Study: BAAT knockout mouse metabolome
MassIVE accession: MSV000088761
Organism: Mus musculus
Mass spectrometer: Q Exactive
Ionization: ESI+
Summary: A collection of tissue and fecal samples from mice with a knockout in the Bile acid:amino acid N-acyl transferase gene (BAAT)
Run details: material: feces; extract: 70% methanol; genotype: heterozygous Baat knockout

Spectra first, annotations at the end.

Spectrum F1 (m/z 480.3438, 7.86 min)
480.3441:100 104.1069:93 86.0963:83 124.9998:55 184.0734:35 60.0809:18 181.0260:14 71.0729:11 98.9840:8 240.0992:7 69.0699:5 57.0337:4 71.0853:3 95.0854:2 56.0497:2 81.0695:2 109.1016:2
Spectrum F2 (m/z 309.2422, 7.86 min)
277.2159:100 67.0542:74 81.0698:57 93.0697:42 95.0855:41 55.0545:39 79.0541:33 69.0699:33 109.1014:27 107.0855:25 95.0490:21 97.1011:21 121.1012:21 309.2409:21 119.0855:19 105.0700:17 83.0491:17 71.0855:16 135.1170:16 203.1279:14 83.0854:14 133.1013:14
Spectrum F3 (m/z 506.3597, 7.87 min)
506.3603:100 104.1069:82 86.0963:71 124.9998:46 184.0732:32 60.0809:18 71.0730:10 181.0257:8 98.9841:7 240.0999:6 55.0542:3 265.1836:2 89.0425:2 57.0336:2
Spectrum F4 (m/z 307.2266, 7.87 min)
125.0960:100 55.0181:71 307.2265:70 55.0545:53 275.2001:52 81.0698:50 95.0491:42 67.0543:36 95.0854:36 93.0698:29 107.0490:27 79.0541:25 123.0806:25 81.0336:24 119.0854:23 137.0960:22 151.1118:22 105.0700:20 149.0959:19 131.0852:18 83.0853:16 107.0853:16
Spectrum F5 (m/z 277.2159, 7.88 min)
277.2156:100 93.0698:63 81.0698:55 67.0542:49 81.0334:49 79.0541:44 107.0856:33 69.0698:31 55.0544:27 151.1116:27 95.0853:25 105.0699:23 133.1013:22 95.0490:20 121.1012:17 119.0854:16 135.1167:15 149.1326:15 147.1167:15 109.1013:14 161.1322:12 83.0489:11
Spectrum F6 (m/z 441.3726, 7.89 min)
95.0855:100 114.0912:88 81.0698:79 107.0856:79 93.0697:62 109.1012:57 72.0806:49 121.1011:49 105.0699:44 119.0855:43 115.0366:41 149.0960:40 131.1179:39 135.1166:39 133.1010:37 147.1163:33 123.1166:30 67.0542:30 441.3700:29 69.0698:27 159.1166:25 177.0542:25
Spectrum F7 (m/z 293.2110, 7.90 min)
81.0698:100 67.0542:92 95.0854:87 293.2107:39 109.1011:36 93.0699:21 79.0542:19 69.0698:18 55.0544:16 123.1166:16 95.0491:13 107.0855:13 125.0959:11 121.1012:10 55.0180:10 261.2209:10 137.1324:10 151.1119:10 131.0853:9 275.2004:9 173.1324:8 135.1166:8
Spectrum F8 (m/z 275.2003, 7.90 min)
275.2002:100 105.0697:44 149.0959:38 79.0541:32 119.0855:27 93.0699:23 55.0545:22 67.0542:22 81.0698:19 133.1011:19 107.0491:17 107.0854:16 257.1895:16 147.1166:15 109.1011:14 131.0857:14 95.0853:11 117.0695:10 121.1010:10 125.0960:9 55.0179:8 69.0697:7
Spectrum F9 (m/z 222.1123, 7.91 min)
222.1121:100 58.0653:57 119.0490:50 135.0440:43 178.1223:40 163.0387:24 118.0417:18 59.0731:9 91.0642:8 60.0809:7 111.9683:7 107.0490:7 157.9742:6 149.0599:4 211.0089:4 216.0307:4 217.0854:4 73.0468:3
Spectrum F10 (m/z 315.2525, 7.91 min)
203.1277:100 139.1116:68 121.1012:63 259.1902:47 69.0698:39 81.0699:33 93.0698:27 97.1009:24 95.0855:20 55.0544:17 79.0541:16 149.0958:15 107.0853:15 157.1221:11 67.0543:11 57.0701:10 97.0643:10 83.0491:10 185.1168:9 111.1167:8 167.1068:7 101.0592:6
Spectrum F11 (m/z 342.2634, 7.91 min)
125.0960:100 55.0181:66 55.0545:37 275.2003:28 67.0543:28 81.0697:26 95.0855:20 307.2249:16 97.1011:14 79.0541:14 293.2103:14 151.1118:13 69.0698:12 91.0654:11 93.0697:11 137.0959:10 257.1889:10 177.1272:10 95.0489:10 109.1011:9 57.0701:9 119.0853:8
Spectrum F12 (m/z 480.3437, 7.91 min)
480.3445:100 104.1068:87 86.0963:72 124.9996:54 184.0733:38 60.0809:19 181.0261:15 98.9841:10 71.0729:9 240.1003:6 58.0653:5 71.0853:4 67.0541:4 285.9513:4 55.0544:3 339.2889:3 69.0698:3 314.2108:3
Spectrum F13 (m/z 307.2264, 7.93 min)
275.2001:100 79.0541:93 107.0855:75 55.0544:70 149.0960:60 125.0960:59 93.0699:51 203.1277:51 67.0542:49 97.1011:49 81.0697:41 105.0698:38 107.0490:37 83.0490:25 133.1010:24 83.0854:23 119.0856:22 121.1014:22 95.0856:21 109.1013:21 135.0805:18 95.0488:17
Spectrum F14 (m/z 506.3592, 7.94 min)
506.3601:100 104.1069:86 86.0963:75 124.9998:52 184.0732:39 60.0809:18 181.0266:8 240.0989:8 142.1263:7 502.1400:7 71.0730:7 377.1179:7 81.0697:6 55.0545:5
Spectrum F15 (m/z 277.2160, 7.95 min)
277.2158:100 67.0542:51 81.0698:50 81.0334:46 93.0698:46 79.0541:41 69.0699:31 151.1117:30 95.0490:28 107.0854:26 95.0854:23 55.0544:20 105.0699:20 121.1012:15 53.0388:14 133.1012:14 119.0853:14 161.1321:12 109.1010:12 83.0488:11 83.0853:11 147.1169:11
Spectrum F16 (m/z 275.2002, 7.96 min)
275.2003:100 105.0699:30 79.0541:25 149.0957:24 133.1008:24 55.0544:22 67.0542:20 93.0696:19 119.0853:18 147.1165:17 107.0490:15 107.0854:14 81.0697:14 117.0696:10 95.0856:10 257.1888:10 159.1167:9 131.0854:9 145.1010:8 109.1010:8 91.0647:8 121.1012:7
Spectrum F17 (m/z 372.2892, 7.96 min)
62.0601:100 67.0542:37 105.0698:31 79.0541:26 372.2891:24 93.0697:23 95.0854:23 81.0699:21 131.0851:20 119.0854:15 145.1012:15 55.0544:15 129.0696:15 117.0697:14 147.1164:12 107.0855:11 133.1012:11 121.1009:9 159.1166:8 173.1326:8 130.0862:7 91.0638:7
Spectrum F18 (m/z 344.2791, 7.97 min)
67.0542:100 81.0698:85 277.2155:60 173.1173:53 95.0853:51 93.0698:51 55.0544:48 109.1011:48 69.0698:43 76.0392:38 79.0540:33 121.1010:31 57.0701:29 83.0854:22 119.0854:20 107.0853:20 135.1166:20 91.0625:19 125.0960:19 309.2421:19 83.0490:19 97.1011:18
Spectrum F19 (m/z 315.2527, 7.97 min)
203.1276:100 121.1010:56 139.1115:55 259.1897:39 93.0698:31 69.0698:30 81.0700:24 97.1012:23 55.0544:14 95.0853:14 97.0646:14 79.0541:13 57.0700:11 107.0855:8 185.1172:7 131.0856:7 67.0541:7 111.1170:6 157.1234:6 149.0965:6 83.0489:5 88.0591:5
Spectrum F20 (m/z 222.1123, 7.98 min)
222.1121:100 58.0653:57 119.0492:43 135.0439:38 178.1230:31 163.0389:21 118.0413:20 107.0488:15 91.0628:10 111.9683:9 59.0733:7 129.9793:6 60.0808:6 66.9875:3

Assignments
F1 (480.3438): Ion formula C24H51NO6P+; adduct and structure open. (p = 1.00).
Peak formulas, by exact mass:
  480.3441 = C24H51NO6P+ (precursor)
  240.0992 = C8H19NO5P+
  184.0734 = C5H15NO4P+
  181.0260 = C5H10O5P+
  124.9998 = C2H6O4P+
  104.1069 = C5H14NO+
  98.9840 = H4O4P+
  86.0963 = C5H12N+
  69.0699 = C5H9+
  60.0809 = C3H10N+
  57.0337 = C3H5O+
F2 (309.2422): Ion formula C19H33O3+; adduct and structure open. Class: Fatty Acyls. (p = 1.00).
Peak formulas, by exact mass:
  309.2409 = C19H33O3+ (precursor)
  277.2159 = C18H29O2+ (CH4O lost)
  135.1170 = C10H15+ (C9H18O3 lost)
  133.1013 = C10H13+ (C9H20O3 lost)
  121.1012 = C9H13+ (C10H20O3 lost)
  119.0855 = C9H11+ (C10H22O3 lost)
  109.1014 = C8H13+
  107.0855 = C8H11+
  105.0700 = C8H9+
  97.1011 = C7H13+
  95.0855 = C7H11+
  95.0490 = C6H7O+
  93.0697 = C7H9+
  83.0854 = C6H11+
  83.0491 = C5H7O+
  81.0698 = C6H9+
  79.0541 = C6H7+
  71.0855 = C5H11+
  69.0699 = C5H9+
  67.0542 = C5H7+
  55.0545 = C4H7+
F3 (506.3597): C26H53NO6P+; most likely C26H52NO6P as [M+H]+. No structure assigned. Class: Glycerophospholipids. (p = 0.94).
Peak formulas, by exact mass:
  506.3603 = C26H53NO6P+ (precursor)
  240.0999 = C8H19NO5P+
  184.0732 = C5H15NO4P+
  181.0257 = C5H10O5P+
  124.9998 = C2H6O4P+
  104.1069 = C5H14NO+
  98.9841 = H4O4P+
  86.0963 = C5H12N+
  60.0809 = C3H10N+
F4 (307.2266): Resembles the [M+H-H2O]+ spectrum of FA 18:3;O2 (m/z 293.2111); the precursor differs by +CH2. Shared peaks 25, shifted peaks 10. That gives C19H31O3+. Suggests one more CH2 (methylated form or homolog). Treat the relationship as a lead only.
Peak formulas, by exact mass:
  307.2265 = C19H31O3+ (precursor)
  275.2001 = C18H27O2+ (CH4O lost)
  151.1118 = C10H15O+ (C9H16O2 lost)
  149.0959 = C10H13O+ (C9H18O2 lost)
  137.0960 = C9H13O+ (C10H18O2 lost)
  131.0852 = C10H11+ (C9H20O3 lost)
  125.0960 = C8H13O+ (C11H18O2 lost)
  123.0806 = C8H11O+ (C11H20O2 lost)
  119.0854 = C9H11+ (C10H20O3 lost)
  107.0853 = C8H11+
  107.0490 = C7H7O+
  105.0700 = C8H9+
  95.0854 = C7H11+
  95.0491 = C6H7O+
  93.0698 = C7H9+
  83.0853 = C6H11+
  81.0698 = C6H9+
  81.0336 = C5H5O+
  79.0541 = C6H7+
  67.0543 = C5H7+
  55.0545 = C4H7+
  55.0181 = C3H3O+
F5 (277.2159): Ion formula C18H29O2+; adduct and structure open. (p = 1.00).
Peak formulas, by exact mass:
  277.2156 = C18H29O2+ (precursor)
  161.1322 = C12H17+ (C6H12O2 lost)
  151.1116 = C10H15O+ (C8H14O lost)
  149.1326 = C11H17+ (C7H12O2 lost)
  147.1167 = C11H15+ (C7H14O2 lost)
  135.1167 = C10H15+ (C8H14O2 lost)
  133.1013 = C10H13+ (C8H16O2 lost)
  121.1012 = C9H13+ (C9H16O2 lost)
  119.0854 = C9H11+ (C9H18O2 lost)
  109.1013 = C8H13+ (C10H16O2 lost)
  107.0856 = C8H11+ (C10H18O2 lost)
  105.0699 = C8H9+ (C10H20O2 lost)
  95.0853 = C7H11+ (C11H18O2 lost)
  95.0490 = C6H7O+ (C12H22O lost)
  93.0698 = C7H9+ (C11H20O2 lost)
  83.0489 = C5H7O+ (C13H22O lost)
  81.0698 = C6H9+ (C12H20O2 lost)
  81.0334 = C5H5O+ (C13H24O lost)
  79.0541 = C6H7+ (C12H22O2 lost)
  69.0698 = C5H9+
  67.0542 = C5H7+
  55.0544 = C4H7+
F6 (441.3726): Ion formula C30H49O2+; adduct and structure open.
Peak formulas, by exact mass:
  441.3700 = C30H49O2+ (precursor)
  159.1166 = C12H15+
  149.0960 = C10H13O+
  147.1163 = C11H15+
  135.1166 = C10H15+
  133.1010 = C10H13+
  123.1166 = C9H15+
  121.1011 = C9H13+
  119.0855 = C9H11+
  109.1012 = C8H13+
  107.0856 = C8H11+
  105.0699 = C8H9+
  95.0855 = C7H11+
  93.0697 = C7H9+
  81.0698 = C6H9+
  69.0698 = C5H9+
  67.0542 = C5H7+
F7 (293.2110): Ion formula C18H29O3+; adduct and structure open. Class: Fatty Acyls. (p = 1.00).
Peak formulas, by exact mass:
  293.2107 = C18H29O3+ (precursor)
  275.2004 = C18H27O2+ (H2O lost)
  173.1324 = C13H17+ (C5H12O3 lost)
  151.1119 = C10H15O+ (C8H14O2 lost)
  137.1324 = C10H17+ (C8H12O3 lost)
  135.1166 = C10H15+ (C8H14O3 lost)
  131.0853 = C10H11+ (C8H18O3 lost)
  125.0959 = C8H13O+ (C10H16O2 lost)
  123.1166 = C9H15+ (C9H14O3 lost)
  121.1012 = C9H13+ (C9H16O3 lost)
  109.1011 = C8H13+ (C10H16O3 lost)
  107.0855 = C8H11+ (C10H18O3 lost)
  95.0854 = C7H11+ (C11H18O3 lost)
  95.0491 = C6H7O+ (C12H22O2 lost)
  93.0699 = C7H9+
  81.0698 = C6H9+
  79.0542 = C6H7+
  69.0698 = C5H9+
  67.0542 = C5H7+
  55.0544 = C4H7+
  55.0180 = C3H3O+
F8 (275.2003): Ion formula C18H27O2+; adduct and structure open.
Peak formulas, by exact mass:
  275.2002 = C18H27O2+ (precursor)
  257.1895 = C18H25O+ (H2O lost)
  149.0959 = C10H13O+ (C8H14O lost)
  147.1166 = C11H15+ (C7H12O2 lost)
  133.1011 = C10H13+ (C8H14O2 lost)
  131.0857 = C10H11+ (C8H16O2 lost)
  125.0960 = C8H13O+ (C10H14O lost)
  121.1010 = C9H13+ (C9H14O2 lost)
  119.0855 = C9H11+ (C9H16O2 lost)
  117.0695 = C9H9+ (C9H18O2 lost)
  109.1011 = C8H13+ (C10H14O2 lost)
  107.0854 = C8H11+ (C10H16O2 lost)
  107.0491 = C7H7O+ (C11H20O lost)
  105.0697 = C8H9+ (C10H18O2 lost)
  95.0853 = C7H11+ (C11H16O2 lost)
  93.0699 = C7H9+ (C11H18O2 lost)
  81.0698 = C6H9+ (C12H18O2 lost)
  79.0541 = C6H7+ (C12H20O2 lost)
  69.0697 = C5H9+
  67.0542 = C5H7+
  55.0545 = C4H7+
  55.0179 = C3H3O+
F9 (222.1123): Ion formula C12H16NO3+; adduct and structure open.
Peak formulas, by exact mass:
  222.1121 = C12H16NO3+ (precursor)
  178.1223 = C11H16NO+ (CO2 lost)
  163.0387 = C9H7O3+ (C3H9N lost)
  149.0599 = C9H9O2+ (C3H7NO lost)
  135.0440 = C8H7O2+ (C4H9NO lost)
  119.0490 = C8H7O+ (C4H9NO2 lost)
  118.0417 = C8H6O+•
  107.0490 = C7H7O+ (C5H9NO2 lost)
  60.0809 = C3H10N+ (C9H6O3 lost)
  58.0653 = C3H8N+ (C9H8O3 lost)
F10 (315.2525): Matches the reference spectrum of Dibutyl sebacate. Formula C18H34O4, ion [M+H]+, structure CCCCOC(=O)CCCCCCCCC(=O)OCCCC. Class: Fatty Acyls.
Peak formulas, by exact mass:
  259.1902 = C14H27O4+ (C4H8 lost)
  203.1277 = C10H19O4+ (C8H16 lost)
  185.1168 = C10H17O3+ (C8H18O lost)
  167.1068 = C10H15O2+ (C8H20O2 lost)
  157.1221 = C9H17O2+ (C9H18O2 lost)
  149.0958 = C10H13O+ (C8H22O3 lost)
  139.1116 = C9H15O+ (C9H20O3 lost)
  121.1012 = C9H13+ (C9H22O4 lost)
  111.1167 = C8H15+
  107.0853 = C8H11+
  97.1009 = C7H13+
  97.0643 = C6H9O+
  95.0855 = C7H11+
  93.0698 = C7H9+
  83.0491 = C5H7O+
  81.0699 = C6H9+
  79.0541 = C6H7+
  69.0698 = C5H9+
  67.0543 = C5H7+
  57.0701 = C4H9+
  55.0544 = C4H7+
F11 (342.2634): Ion formula C19H36NO4+; adduct and structure open.
Peak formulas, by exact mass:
  293.2103 = C18H29O3+ (CH7NO lost)
  275.2003 = C18H27O2+ (CH9NO2 lost)
  257.1889 = C18H25O+ (CH11NO3 lost)
  177.1272 = C12H17O+ (C7H19NO3 lost)
  151.1118 = C10H15O+ (C9H21NO3 lost)
  137.0959 = C9H13O+
  125.0960 = C8H13O+
  119.0853 = C9H11+
  109.1011 = C8H13+
  97.1011 = C7H13+
  95.0855 = C7H11+
  95.0489 = C6H7O+
  93.0697 = C7H9+
  81.0697 = C6H9+
  79.0541 = C6H7+
  69.0698 = C5H9+
  67.0543 = C5H7+
  57.0701 = C4H9+
  55.0545 = C4H7+
  55.0181 = C3H3O+
F12 (480.3437): Ion formula C24H51NO6P+; adduct and structure open. (p = 1.00).
Peak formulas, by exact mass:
  480.3445 = C24H51NO6P+ (precursor)
  240.1003 = C8H19NO5P+
  184.0733 = C5H15NO4P+
  181.0261 = C5H10O5P+
  124.9996 = C2H6O4P+
  104.1068 = C5H14NO+
  98.9841 = H4O4P+
  86.0963 = C5H12N+
  71.0853 = C5H11+
  67.0541 = C5H7+
  60.0809 = C3H10N+
  58.0653 = C3H8N+
F13 (307.2264): Ion formula C19H31O3+; adduct and structure open.
Peak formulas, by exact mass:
  275.2001 = C18H27O2+ (CH4O lost)
  149.0960 = C10H13O+ (C9H18O2 lost)
  135.0805 = C9H11O+ (C10H20O2 lost)
  133.1010 = C10H13+ (C9H18O3 lost)
  125.0960 = C8H13O+ (C11H18O2 lost)
  121.1014 = C9H13+ (C10H18O3 lost)
  119.0856 = C9H11+ (C10H20O3 lost)
  109.1013 = C8H13+ (C11H18O3 lost)
  107.0855 = C8H11+
  107.0490 = C7H7O+
  105.0698 = C8H9+
  97.1011 = C7H13+
  95.0856 = C7H11+
  95.0488 = C6H7O+
  93.0699 = C7H9+
  83.0854 = C6H11+
  83.0490 = C5H7O+
  81.0697 = C6H9+
  79.0541 = C6H7+
  67.0542 = C5H7+
  55.0544 = C4H7+
F14 (506.3592): C26H53NO6P+; most likely C26H52NO6P as [M+H]+. No structure assigned.
Peak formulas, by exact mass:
  506.3601 = C26H53NO6P+ (precursor)
  240.0989 = C8H19NO5P+
  184.0732 = C5H15NO4P+
  181.0266 = C5H10O5P+
  124.9998 = C2H6O4P+
  104.1069 = C5H14NO+
  86.0963 = C5H12N+
  81.0697 = C6H9+
  60.0809 = C3H10N+
  55.0545 = C4H7+
F15 (277.2160): Ion formula C18H29O2+; adduct and structure open. (p = 1.00).
Peak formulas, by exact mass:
  277.2158 = C18H29O2+ (precursor)
  161.1321 = C12H17+ (C6H12O2 lost)
  151.1117 = C10H15O+ (C8H14O lost)
  147.1169 = C11H15+ (C7H14O2 lost)
  133.1012 = C10H13+ (C8H16O2 lost)
  121.1012 = C9H13+ (C9H16O2 lost)
  119.0853 = C9H11+ (C9H18O2 lost)
  109.1010 = C8H13+ (C10H16O2 lost)
  107.0854 = C8H11+ (C10H18O2 lost)
  105.0699 = C8H9+ (C10H20O2 lost)
  95.0854 = C7H11+ (C11H18O2 lost)
  95.0490 = C6H7O+ (C12H22O lost)
  93.0698 = C7H9+ (C11H20O2 lost)
  83.0853 = C6H11+ (C12H18O2 lost)
  83.0488 = C5H7O+ (C13H22O lost)
  81.0698 = C6H9+ (C12H20O2 lost)
  81.0334 = C5H5O+ (C13H24O lost)
  79.0541 = C6H7+ (C12H22O2 lost)
  69.0699 = C5H9+
  67.0542 = C5H7+
  55.0544 = C4H7+
  53.0388 = C4H5+
F16 (275.2002): Ion formula C18H27O2+; adduct and structure open. Class: Fatty Acyls.
Peak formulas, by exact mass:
  275.2003 = C18H27O2+ (precursor)
  159.1167 = C12H15+ (C6H12O2 lost)
  149.0957 = C10H13O+ (C8H14O lost)
  147.1165 = C11H15+ (C7H12O2 lost)
  145.1010 = C11H13+ (C7H14O2 lost)
  133.1008 = C10H13+ (C8H14O2 lost)
  131.0854 = C10H11+ (C8H16O2 lost)
  121.1012 = C9H13+ (C9H14O2 lost)
  119.0853 = C9H11+ (C9H16O2 lost)
  117.0696 = C9H9+ (C9H18O2 lost)
  109.1010 = C8H13+ (C10H14O2 lost)
  107.0854 = C8H11+ (C10H16O2 lost)
  107.0490 = C7H7O+ (C11H20O lost)
  105.0699 = C8H9+ (C10H18O2 lost)
  95.0856 = C7H11+ (C11H16O2 lost)
  93.0696 = C7H9+ (C11H18O2 lost)
  81.0697 = C6H9+ (C12H18O2 lost)
  79.0541 = C6H7+ (C12H20O2 lost)
  67.0542 = C5H7+
  55.0544 = C4H7+
F17 (372.2892): [M+H]+ of NAE 22:6, C24H37NO2 (rule-based lipid annotation). The chain is known only by its carbons and double bonds.
Peak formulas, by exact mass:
  372.2891 = C24H38NO2+ (precursor)
  173.1326 = C13H17+ (C11H21NO2 lost)
  159.1166 = C12H15+
  147.1164 = C11H15+
  145.1012 = C11H13+
  133.1012 = C10H13+
  131.0851 = C10H11+
  130.0862 = C6H12NO2+
  129.0696 = C10H9+
  121.1009 = C9H13+
  119.0854 = C9H11+
  117.0697 = C9H9+
  107.0855 = C8H11+
  105.0698 = C8H9+
  95.0854 = C7H11+
  93.0697 = C7H9+
  81.0699 = C6H9+
  79.0541 = C6H7+
  67.0542 = C5H7+
  62.0601 = C2H8NO+
  55.0544 = C4H7+
F18 (344.2791): Ion formula C19H38NO4+; adduct and structure open. Class: Fatty Acyls. (p = 1.00).
Peak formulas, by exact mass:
  309.2421 = C19H33O3+ (H2O + NH3 lost)
  277.2155 = C18H29O2+ (CH9NO2 lost)
  173.1173 = C9H17O3+ (C10H21NO lost)
  135.1166 = C10H15+
  125.0960 = C8H13O+
  121.1010 = C9H13+
  119.0854 = C9H11+
  109.1011 = C8H13+
  107.0853 = C8H11+
  97.1011 = C7H13+
  95.0853 = C7H11+
  93.0698 = C7H9+
  83.0854 = C6H11+
  83.0490 = C5H7O+
  81.0698 = C6H9+
  79.0540 = C6H7+
  69.0698 = C5H9+
  67.0542 = C5H7+
  57.0701 = C4H9+
  55.0544 = C4H7+
F19 (315.2527): Putatively Dibutyl sebacate (C18H34O4, [M+H]+): CCCCOC(=O)CCCCCCCCC(=O)OCCCC. (Lipids and lipid-like molecules > Fatty Acyls).
Peak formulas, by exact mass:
  259.1897 = C14H27O4+ (C4H8 lost)
  203.1276 = C10H19O4+ (C8H16 lost)
  185.1172 = C10H17O3+ (C8H18O lost)
  149.0965 = C10H13O+ (C8H22O3 lost)
  139.1115 = C9H15O+ (C9H20O3 lost)
  131.0856 = C10H11+ (C8H24O4 lost)
  121.1010 = C9H13+ (C9H22O4 lost)
  111.1170 = C8H15+
  107.0855 = C8H11+
  97.1012 = C7H13+
  97.0646 = C6H9O+
  95.0853 = C7H11+
  93.0698 = C7H9+
  83.0489 = C5H7O+
  81.0700 = C6H9+
  79.0541 = C6H7+
  69.0698 = C5H9+
  67.0541 = C5H7+
  57.0700 = C4H9+
  55.0544 = C4H7+
F20 (222.1123): Ion formula C12H16NO3+; adduct and structure open. (p = 1.00).
Peak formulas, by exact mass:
  222.1121 = C12H16NO3+ (precursor)
  178.1230 = C11H16NO+ (CO2 lost)
  163.0389 = C9H7O3+ (C3H9N lost)
  135.0439 = C8H7O2+ (C4H9NO lost)
  119.0492 = C8H7O+ (C4H9NO2 lost)
  118.0413 = C8H6O+•
  107.0488 = C7H7O+ (C5H9NO2 lost)
  60.0808 = C3H10N+ (C9H6O3 lost)
  58.0653 = C3H8N+ (C9H8O3 lost)
